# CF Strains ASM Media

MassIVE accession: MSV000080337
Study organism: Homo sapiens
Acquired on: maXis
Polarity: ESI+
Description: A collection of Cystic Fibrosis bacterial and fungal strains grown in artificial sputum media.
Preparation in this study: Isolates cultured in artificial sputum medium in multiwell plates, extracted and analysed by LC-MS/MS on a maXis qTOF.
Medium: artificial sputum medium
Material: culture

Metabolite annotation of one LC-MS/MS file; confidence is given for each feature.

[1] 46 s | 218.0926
81.0434 217 C4H5N2+
120.0474 133
130.0662 132 C9H8N+ (loss of C2H4N2O2)
131.0598 268 C8H7N2+ (loss of C3H5NO2)
132.0692 149
133.0717 119
145.0759 999 C9H9N2+ (loss of C2H3NO2)
146.0799 241
158.0714 200 C9H8N3+ (loss of C2H4O2)
159.0756 154
172.0869 444 C10H10N3+ (loss of CH2O2)
173.0920 117
174.0997 252
218.0915 136 C11H12N3O2+ precursor
Interpretation: C11H12N3O2+; most likely C11H11N3O2 as [M+H]+. No structure assigned.

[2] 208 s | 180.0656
88.9058 106
91.0554 91 C7H7+ (loss of C2H3NO3)
91.0914 93
92.0524 106
106.0647 116 C7H8N+ (loss of C2H2O3)
107.0476 223
119.0446 155
120.0441 999 C7H6NO+ (loss of C2H4O2)
135.0613 114
144.9623 79
148.0348 79
150.1026 104
160.0778 120
172.0282 84
Interpretation: C9H10NO3+; most likely C9H9NO3 as [M+H]+. No structure assigned.
Chance of each structure for C9H9NO3 [M+H]+: N-Acetylanthranilic acid, CC(=O)Nc1ccccc1C(=O)O, p=0.28; Methyl N-formylanthranilate, COC(=O)c1ccccc1NC=O, p=0.03; none of these, p=0.69

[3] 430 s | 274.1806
132.0449 121 C8H6NO+
146.0580 263
147.0635 262
159.0683 164
172.0762 153 C11H10NO+
175.0622 999
186.0529 217
188.0688 114
189.0698 117
190.0935 105
202.0859 169 C12H12NO2+ (loss of C5H12)
235.1720 147
272.1951 152
274.1779 334 C17H24NO2+ precursor
Interpretation: C17H24NO2+; most likely C17H23NO2 as [M+H]+. No structure assigned.
Chance of each structure for C17H23NO2 [M+H]+: 3-hydroxy-2-octyl-1H-quinolin-4-one, CCCCCCCCc1nc2ccccc2c(O)c1O (in silico), p=0.08; 1-hydroxy-2-octylquinolin-4-one, CCCCCCCCc1cc(=O)c2ccccc2n1O, p=0.06; none of these, p=0.86

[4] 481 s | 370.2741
158.0614 84 C10H8NO+
159.0669 538
160.0762 53 C10H10NO+
162.0545 123 C9H8NO2+
172.0771 335 C11H10NO+
175.0618 72
184.0712 61
186.0912 113 C12H12NO+
188.0700 207 C11H10NO2+
214.1260 50
228.1376 102 C15H18NO+
263.2302 73
352.2630 100 C24H34NO+ (loss of H2O)
370.2727 999 C24H36NO2+ precursor
Interpretation: Ion formula probably C24H36NO2+.
Chance of each structure for C24H35NO2 [M+H]+: CCCCCC=CCCCCCCCCc1cc(=O)c2ccccc2n1O (in silico), p=0.16; none of these, p=0.84

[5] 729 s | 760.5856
84.0755 101
97.0658 100 C6H9O+
98.9807 130
132.9625 105
157.1206 122
184.0733 999 C5H15NO4P+
185.0826 115
195.0034 166
258.1613 126
355.0895 109
453.7618 105
476.8854 101
623.3940 109
697.4953 113
Interpretation: The ion is C42H83NO8P+. Likely class: Glycerophospholipids.
